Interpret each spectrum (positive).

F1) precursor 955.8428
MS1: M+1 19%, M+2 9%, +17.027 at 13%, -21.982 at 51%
Main peaks (> 25 %): 654.5463 [C42H72NO4+], 607.5565 [C41H71N2O+], 606.5501, 95.0859 [C7H11+], 93.0703 [C7H9+], 91.0547 [C7H7+], 81.0704 [C6H9+], 79.0548 [C6H7+], 69.0706 [C5H9+], 67.0550 [C5H7+]
Best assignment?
Composition C60H111N2O6+; not identified further. This ion alone may not settle the call. Estimated probability 0.92. Observed at 976 s. Collision energy 40.

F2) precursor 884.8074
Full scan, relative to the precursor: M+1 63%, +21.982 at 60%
Main peaks (> 25 %): 587.5389 [C39H71O3+], 83.0861 [C6H11+], 69.0706 [C5H9+], 67.0550 [C5H7+]
Other peaks (≤ 25 %): 599.5029 [C39H67O4+], 538.5280, 97.1016 [C7H13+], 95.0860 [C7H11+], 81.0705 [C6H9+], 71.0862 [C5H11+]
Identity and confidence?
Composition C57H106NO5+; not identified further. This ion alone may not settle the call. Estimated probability 0.98. Observed at 977 s. Collision energy 40.

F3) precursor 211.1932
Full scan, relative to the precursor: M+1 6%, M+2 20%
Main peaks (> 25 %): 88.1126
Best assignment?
No confident match or formula. Observed at 979 s. Collision energy 40.

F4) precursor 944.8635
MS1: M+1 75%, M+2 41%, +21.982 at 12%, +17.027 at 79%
Main peaks (> 25 %): 298.8227, 264.2702 [C18H34N+], 245.1600, 95.0864 [C7H11+], 88.1124
What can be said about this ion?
Composition C60H114NO6+; not identified further. Estimated probability 0.95. Observed at 982 s. Collision energy 40.

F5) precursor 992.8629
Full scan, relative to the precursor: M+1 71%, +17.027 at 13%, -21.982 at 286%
Main peaks (> 25 %): 695.5968 [C46H79O4+], 649.5179 [C43H69O4+], 645.5812 [C42H77O4+], 131.0854 [C10H11+], 95.0860 [C7H11+], 93.0703 [C7H9+], 91.0547 [C7H7+], 81.0705 [C6H9+], 79.0549 [C6H7+], 69.0706 [C5H9+]
Best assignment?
C64H114NO6+; most likely C64H110O6 as [M+NH4]+. No structure assigned. Likely class: Glycerolipids. Estimated probability 0.95. Observed at 986 s. Collision energy 40.

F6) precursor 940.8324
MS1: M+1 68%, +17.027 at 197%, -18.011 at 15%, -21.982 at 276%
Main peaks (> 25 %): 625.5186 [C41H69O4+], 619.5654 [C40H75O4+], 593.5502 [C38H73O4+], 105.0702 [C8H9+], 95.0860 [C7H11+], 93.0703 [C7H9+], 91.0547 [C7H7+], 81.0705 [C6H9+], 79.0549 [C6H7+], 67.0550 [C5H7+]
Identity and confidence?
C60H110NO6+; most likely C60H106O6 as [M+NH4]+. No structure assigned. Likely class: Glycerolipids. Estimated probability 0.97. Observed at 986 s. Collision energy 40.

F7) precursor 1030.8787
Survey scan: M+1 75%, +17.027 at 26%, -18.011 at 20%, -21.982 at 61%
Main peaks (> 25 %): 685.6122 [C45H81O4+], 647.5021 [C43H67O4+], 95.0859 [C7H11+], 93.0703 [C7H9+], 91.0547 [C7H7+], 81.0704 [C6H9+], 79.0548 [C6H7+]
Other peaks (≤ 25 %): 733.6132 [C49H81O4+], 131.0856 [C10H11+], 105.0702 [C8H9+]
Identity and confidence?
Composition C67H116NO6+; not identified further. Estimated probability 0.94. Observed at 990 s. Collision energy 40.

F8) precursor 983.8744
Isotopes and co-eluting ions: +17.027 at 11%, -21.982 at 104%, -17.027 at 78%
Main peaks (> 25 %): 634.5802 [C40H76NO4+], 105.0702 [C8H9+], 102.1279 [C6H16N+], 95.0859 [C7H11+], 93.0703 [C7H9+], 91.0546 [C7H7+], 88.1124 [C5H14N+], 83.0861 [C6H11+], 81.0704 [C6H9+], 79.0548 [C6H7+]
What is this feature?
Composition C62H115N2O6+; not identified further. This ion alone may not settle the call. Estimated probability 0.98. Observed at 991 s. Collision energy 40.

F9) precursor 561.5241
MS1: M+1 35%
Main peaks (> 25 %): 561.5240 [C37H69O3+ (precursor)], 85.1016 [C6H13+], 71.0861 [C5H11+], 57.0707 [C4H9+], 57.0344 [C3H5O+]
Other peaks (≤ 25 %): 95.0861 [C7H11+], 88.1124, 81.0704 [C6H9+], 59.0611, 55.0551 [C4H7+]
Annotation?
Level 4: C37H69O3+. Observed at 993 s. Collision energy 40.

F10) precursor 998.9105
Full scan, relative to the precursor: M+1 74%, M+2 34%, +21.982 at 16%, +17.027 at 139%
Main peaks (> 25 %): 88.1126
Other peaks (≤ 25 %): 747.3085, 184.0731, 147.9023, 102.1278, 95.0863 [C7H11+], 81.0704 [C6H9+], 74.0968, 71.0863 [C5H11+], 69.0705 [C5H9+]
Best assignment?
Composition C64H120NO6+; not identified further. Estimated probability 0.92. Observed at 997 s. Collision energy 40.

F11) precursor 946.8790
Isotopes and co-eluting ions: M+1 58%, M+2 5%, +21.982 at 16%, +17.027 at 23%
Main peaks (> 25 %): 530.4249, 311.2351, 255.0557, 97.1013 [C7H13+], 95.0857 [C7H11+], 88.1125, 81.0703 [C6H9+], 71.0862 [C5H11+], 69.0705 [C5H9+], 67.0550 [C5H7+]
Annotation?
Composition C60H116NO6+; not identified further. Estimated probability 1.00. Observed at 999 s. Collision energy 40.

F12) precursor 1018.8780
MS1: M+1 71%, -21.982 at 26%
Main peaks (> 25 %): 721.6115 [C48H81O4+], 673.6125 [C44H81O4+], 647.4999, 102.1280, 95.0859 [C7H11+], 91.0547 [C7H7+], 81.0704 [C6H9+]
Other peaks (≤ 25 %): 131.0856 [C10H11+], 105.0701 [C8H9+], 79.0547 [C6H7+]
What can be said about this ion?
Composition C66H116NO6+; not identified further. Likely class: Glycerolipids. Estimated probability 0.98. Observed at 999 s. Collision energy 40.

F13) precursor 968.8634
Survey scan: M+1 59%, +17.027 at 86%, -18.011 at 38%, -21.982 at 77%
Main peaks (> 25 %): 647.5961 [C42H79O4+], 625.5175 [C41H69O4+], 621.5798, 95.0859 [C7H11+], 93.0705 [C7H9+], 91.0546 [C7H7+], 81.0705 [C6H9+], 79.0548 [C6H7+], 69.0705 [C5H9+], 67.0551 [C5H7+]
Annotation?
Composition C62H114NO6+; not identified further. Likely class: Glycerolipids. Estimated probability 0.98. Observed at 1003 s. Collision energy 40.

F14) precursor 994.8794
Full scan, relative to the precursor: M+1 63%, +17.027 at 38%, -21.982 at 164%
Main peaks (> 25 %): 695.5972 [C46H79O4+], 673.6128 [C44H81O4+], 647.5964 [C42H79O4+], 105.0703 [C8H9+], 95.0861 [C7H11+], 93.0703 [C7H9+], 91.0545 [C7H7+], 88.1126, 81.0705 [C6H9+], 79.0548 [C6H7+]
Which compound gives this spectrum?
Composition C64H116NO6+; not identified further. Likely class: Glycerolipids. Estimated probability 0.99. Observed at 1003 s. Collision energy 40.

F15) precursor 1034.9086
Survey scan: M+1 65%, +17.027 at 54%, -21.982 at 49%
Main peaks (> 25 %): 707.5963 [C47H79O4+], 687.6273 [C45H83O4+], 679.5657 [C45H75O4+], 651.5341 [C43H71O4+], 105.0702 [C8H9+], 95.0859 [C7H11+], 93.0703 [C7H9+], 91.0547 [C7H7+], 81.0704 [C6H9+], 79.0548 [C6H7+]
Identity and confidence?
Composition C67H120NO6+; not identified further. Estimated probability 0.98. Observed at 1005 s. Collision energy 40.

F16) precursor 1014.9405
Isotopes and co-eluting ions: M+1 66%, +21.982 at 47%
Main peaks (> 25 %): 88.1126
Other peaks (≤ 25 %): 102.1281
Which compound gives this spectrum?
Composition C65H124NO6+; not identified further. Estimated probability 0.94. Observed at 1005 s. Collision energy 40.

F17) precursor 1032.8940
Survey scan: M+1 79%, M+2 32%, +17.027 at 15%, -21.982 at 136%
Main peaks (> 25 %): 687.6274 [C45H83O4+], 647.5023 [C43H67O4+], 95.0859 [C7H11+], 91.0547 [C7H7+], 81.0704 [C6H9+]
Other peaks (≤ 25 %): 735.6293 [C49H83O4+], 109.1014 [C8H13+], 105.0702 [C8H9+], 93.0704 [C7H9+], 79.0549 [C6H7+]
Which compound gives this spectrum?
Ion formula probably C67H118NO6+. Observed at 1007 s. Collision energy 40.

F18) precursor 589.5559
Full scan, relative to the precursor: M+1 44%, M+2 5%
Main peaks (> 25 %): 589.5547 [C39H73O3+ (precursor)], 85.1017 [C6H13+], 71.0862 [C5H11+], 57.0708 [C4H9+], 57.0344 [C3H5O+]
Other peaks (≤ 25 %): 308.2929, 95.0860 [C7H11+], 88.1123, 81.0706 [C6H9+], 67.0550 [C5H7+]
Which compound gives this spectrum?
Composition C39H73O3+; not identified further. Estimated probability 0.96. Observed at 1008 s. Collision energy 40.
Possible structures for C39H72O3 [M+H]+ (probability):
  CCCCCCCCCCCCCCCCOCC(CO)OCCCCCCCCC1CCC2C(C1)C1C3CCC3C21, p=10%
  other, p=90%

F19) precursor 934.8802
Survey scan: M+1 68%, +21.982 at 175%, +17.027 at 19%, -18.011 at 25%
Main peaks (> 25 %): 635.5834, 634.5839, 587.5749 [C40H75O2+], 97.1016 [C7H13+], 95.0860 [C7H11+], 88.1125, 83.0861 [C6H11+], 81.0705 [C6H9+], 69.0707 [C5H9+], 67.0550 [C5H7+]
What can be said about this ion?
Composition C59H116NO6+; not identified further. Estimated probability 0.93. Observed at 1008 s. Collision energy 40.

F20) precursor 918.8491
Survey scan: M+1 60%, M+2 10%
Main peaks (> 25 %): 645.5804 [C42H77O4+], 621.5804 [C40H77O4+], 619.5638, 617.5493 [C40H73O4+], 603.5331 [C39H71O4+], 575.5021 [C37H67O4+], 95.0860 [C7H11+], 81.0705 [C6H9+], 71.0862 [C5H11+], 67.0550 [C5H7+]
Identity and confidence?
Composition C58H112NO6+; not identified further. Likely class: Glycerolipids. Estimated probability 1.00. Observed at 1009 s. Collision energy 40.

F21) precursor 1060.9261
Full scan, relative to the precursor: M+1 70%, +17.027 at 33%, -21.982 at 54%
Main peaks (> 25 %): 713.6423 [C47H85O4+], 687.6273 [C45H83O4+], 131.0855 [C10H11+], 105.0702 [C8H9+], 95.0860 [C7H11+], 93.0702 [C7H9+], 91.0546 [C7H7+], 88.1125, 81.0703 [C6H9+], 79.0549 [C6H7+]
Annotation?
Composition C69H122NO6+; not identified further. Estimated probability 0.92. Observed at 1010 s. Collision energy 40.

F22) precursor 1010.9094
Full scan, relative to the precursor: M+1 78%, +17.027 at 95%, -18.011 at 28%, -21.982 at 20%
Main peaks (> 25 %): 713.6429 [C47H85O4+], 687.6279 [C45H83O4+], 683.5958 [C45H79O4+], 655.5646 [C43H75O4+], 627.5338 [C41H71O4+], 599.5028 [C39H67O4+], 95.0859 [C7H11+], 93.0703 [C7H9+], 81.0704 [C6H9+], 79.0548 [C6H7+]
What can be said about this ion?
Lipid: TG 62:5 (C65H116O6, [M+NH4]+). Observed at 1014 s. Collision energy 40.

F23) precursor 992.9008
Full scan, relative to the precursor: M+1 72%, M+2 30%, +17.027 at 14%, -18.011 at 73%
Main peaks (> 25 %): 693.6174 [C47H81O3+], 645.6168 [C43H81O3+], 102.1280 [C6H16N+], 97.1016 [C7H13+], 83.0860 [C6H11+], 81.0705 [C6H9+], 69.0706 [C5H9+]
Other peaks (≤ 25 %): 651.5334 [C43H71O4+], 95.0859 [C7H11+], 85.1017 [C6H13+]
What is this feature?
Composition C65H118NO5+; not identified further. This ion alone may not settle the call. Estimated probability 0.94. Observed at 1014 s. Collision energy 40.

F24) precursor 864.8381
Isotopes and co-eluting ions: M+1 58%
Main peaks (> 25 %): 591.5709 [C39H75O3+], 565.5540 [C37H73O3+], 563.5396 [C37H71O3+], 262.2524 [C18H32N+], 85.1017 [C6H13+], 71.0862 [C5H11+]
Other peaks (≤ 25 %): 577.5170, 95.0858 [C7H11+], 83.0859 [C6H11+], 69.0706 [C5H9+]
Best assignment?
Composition C55H110NO5+; not identified further. Estimated probability 0.99. Observed at 1021 s. Collision energy 40.

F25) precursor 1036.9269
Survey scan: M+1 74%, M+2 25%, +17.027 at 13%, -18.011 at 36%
Main peaks (> 25 %): 737.6416, 709.6133 [C47H81O4+], 689.6427 [C45H85O4+], 651.5341 [C43H71O4+], 105.0701 [C8H9+], 95.0859 [C7H11+], 93.0702 [C7H9+], 91.0546 [C7H7+], 81.0704 [C6H9+], 79.0548 [C6H7+]
Which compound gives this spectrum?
Composition C67H122NO6+; not identified further. Estimated probability 0.99. Observed at 1022 s. Collision energy 40.

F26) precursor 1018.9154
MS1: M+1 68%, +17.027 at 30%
Main peaks (> 25 %): 673.6490 [C45H85O3+], 102.1282 [C6H16N+], 97.1016 [C7H13+], 88.1126 [C5H14N+], 83.0861 [C6H11+]
Other peaks (≤ 25 %): 719.6322 [C49H83O3+], 111.1169 [C8H15+], 95.0859 [C7H11+], 85.1018 [C6H13+], 81.0705 [C6H9+]
Annotation?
Composition C67H120NO5+; not identified further. This ion alone may not settle the call. Estimated probability 0.95. Observed at 1023 s. Collision energy 40.

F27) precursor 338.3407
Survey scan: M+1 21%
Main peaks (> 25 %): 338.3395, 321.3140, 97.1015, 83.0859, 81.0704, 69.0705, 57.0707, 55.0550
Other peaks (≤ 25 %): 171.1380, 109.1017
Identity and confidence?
No annotation. Observed at 1029 s. Collision energy 40.

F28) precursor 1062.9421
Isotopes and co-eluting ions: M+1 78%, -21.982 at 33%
Main peaks (> 25 %): 717.6738 [C47H89O4+]
Other peaks (≤ 25 %): 735.6257, 677.5480, 109.1014 [C8H13+], 95.0859 [C7H11+], 93.0703 [C7H9+], 91.0546 [C7H7+], 83.0861 [C6H11+], 81.0705 [C6H9+], 79.0550 [C6H7+]
What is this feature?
C69H124NO6+; most likely C69H120O6 as [M+NH4]+. No structure assigned. Likely class: Glycerolipids. Estimated probability 0.95. Observed at 1030 s. Collision energy 40.

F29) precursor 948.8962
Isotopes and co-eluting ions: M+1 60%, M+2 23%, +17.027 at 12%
Main peaks (> 25 %): 675.6251, 649.6129 [C42H81O4+], 605.5518 [C39H73O4+], 577.5190 [C37H69O4+], 95.0861 [C7H11+], 81.0705 [C6H9+], 74.0971, 71.0862 [C5H11+], 69.0707 [C5H9+], 67.0550 [C5H7+]
Which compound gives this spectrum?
Composition C60H118NO6+; not identified further. Likely class: Glycerolipids. Estimated probability 0.96. Observed at 1035 s. Collision energy 40.

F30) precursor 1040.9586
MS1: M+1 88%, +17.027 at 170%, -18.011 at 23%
Main peaks (> 25 %): 743.6893 [C49H91O4+], 713.6428 [C47H85O4+], 685.6123 [C45H81O4+], 657.5809 [C43H77O4+], 629.5468, 95.0859 [C7H11+], 83.0861 [C6H11+], 81.0705 [C6H9+]
Other peaks (≤ 25 %): 109.1013 [C8H13+], 79.0549 [C6H7+]
What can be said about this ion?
Composition C67H126NO6+; not identified further. Likely class: Glycerolipids. Estimated probability 0.95. Observed at 1037 s. Collision energy 40.

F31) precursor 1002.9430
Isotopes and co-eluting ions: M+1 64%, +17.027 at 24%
Main peaks (> 25 %): 705.6745 [C46H89O4+], 703.6593 [C46H87O4+], 675.6295 [C44H83O4+], 659.5992 [C43H79O4+], 631.5674 [C41H75O4+], 603.5326, 95.0860 [C7H11+], 81.0705 [C6H9+]
Other peaks (≤ 25 %): 673.6113 [C44H81O4+], 645.5850 [C42H77O4+]
What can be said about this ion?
Composition C64H124NO6+; not identified further. Estimated probability 0.99. Observed at 1047 s. Collision energy 40.

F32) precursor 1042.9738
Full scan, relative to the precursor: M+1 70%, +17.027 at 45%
Main peaks (> 25 %): 745.7057 [C49H93O4+], 743.6938 [C49H91O4+], 715.6577, 687.6268 [C45H83O4+], 657.5804 [C43H77O4+], 629.5474, 95.0859 [C7H11+], 81.0704 [C6H9+]
Other peaks (≤ 25 %): 109.1013 [C8H13+], 79.0547 [C6H7+]
Annotation?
Ion formula probably C67H128NO6+. Observed at 1053 s. Collision energy 40.

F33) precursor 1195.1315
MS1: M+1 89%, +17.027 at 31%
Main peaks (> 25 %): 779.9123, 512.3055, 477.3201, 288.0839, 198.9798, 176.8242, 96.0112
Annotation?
Not annotated. Observed at 1084 s. Collision energy 40.

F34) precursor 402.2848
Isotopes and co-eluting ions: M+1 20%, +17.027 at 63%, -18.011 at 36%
Main peaks (> 25 %): 102.1282 [C6H16N+], 88.1125 [C5H14N+]
Other peaks (≤ 25 %): 283.2627 [C18H35O2+], 74.0969 [C4H12N+], 60.0815 [C3H10N+]
Which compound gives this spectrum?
Ion formula probably C21H40NO6+. Estimated probability 0.72. Observed at 1106 s. Collision energy 40.

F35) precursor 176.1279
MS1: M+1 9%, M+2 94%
Main peaks (> 25 %): 118.0863 [C5H12NO2+ loss of C3H6O], 87.0445 [C4H7O2+ loss of C4H11NO]
Other peaks (≤ 25 %): 176.1286 [C8H18NO3+ (precursor)], 58.0658 [C3H8N+]
Best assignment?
Composition C8H18NO3+; not identified further. Estimated probability 0.96. Observed at 1140 s. Collision energy 40.
Possible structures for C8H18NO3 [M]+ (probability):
  C[N+](C)(C)CC(=O)OCCCO (in silico), p=18%
  other, p=82%

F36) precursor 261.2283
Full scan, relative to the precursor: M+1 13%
Main peaks (> 25 %): 261.2277 [C12H29N4O2+ (precursor)], 187.1436, 129.1386 [C7H17N2+], 116.0707 [C5H10NO2+], 112.1122 [C7H14N+], 88.0398 [C3H6NO2+], 84.0813 [C5H10N+]
Other peaks (≤ 25 %): 72.0814 [C4H10N+], 58.0660 [C3H8N+]
Which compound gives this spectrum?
C12H29N4O2+; most likely C12H28N4O2 as [M+H]+. No structure assigned. Estimated probability 0.98. Observed at 1141 s. Collision energy 40.
Possible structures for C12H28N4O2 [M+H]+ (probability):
  COC(=O)NCCCNCCCCNCCCN (in silico), p=12%
  NCCCNCCCCNCCCNC(=O)CO (in silico), p=7%
  other, p=81%

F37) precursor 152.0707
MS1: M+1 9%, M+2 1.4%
Main peaks (> 25 %): 152.0703 [C8H10NO2+ (precursor)], 134.0962, 124.0757 [C7H10NO+ loss of CO]
Other peaks (≤ 25 %): 106.0654 [C7H8N+ loss of CH2O2], 91.0546 [C7H7+ loss of CH3NO2], 79.0546 [C6H7+ loss of C2H3NO2]
Annotation?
C8H10NO2+; most likely C8H9NO2 as [M+H]+. No structure assigned. Likely class: Pyridines and derivatives. Estimated probability 0.94. Observed at 1149 s. Collision energy 40.

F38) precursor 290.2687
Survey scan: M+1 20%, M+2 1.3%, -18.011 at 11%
Main peaks (> 25 %): 290.2686 [C16H36NO3+ (precursor)], 242.2474 [C15H32NO+ loss of CH4O2], 88.0761 [C4H10NO+]
Other peaks (≤ 25 %): 122.0812 [C4H12NO3+], 118.0862 [C5H12NO2+], 74.0606 [C3H8NO+], 71.0865 [C5H11+], 58.0659 [C3H8N+], 57.0707 [C4H9+], 56.0503 [C3H6N+]
Best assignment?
Composition C16H36NO3+; not identified further. Estimated probability 0.99. Observed at 1170 s. Collision energy 40.

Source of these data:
Sample origin: Mus musculus
Instrument: Thermo Q Exactive Plus Orbitrap
Material: heart
Method: positive ion mode, reversed phase C18
Time: 3 days post-surgery
Treatment: sham surgery (control)
Genotype: Fgf21 floxed control (wild type)
Run details: sample source: Heart
Data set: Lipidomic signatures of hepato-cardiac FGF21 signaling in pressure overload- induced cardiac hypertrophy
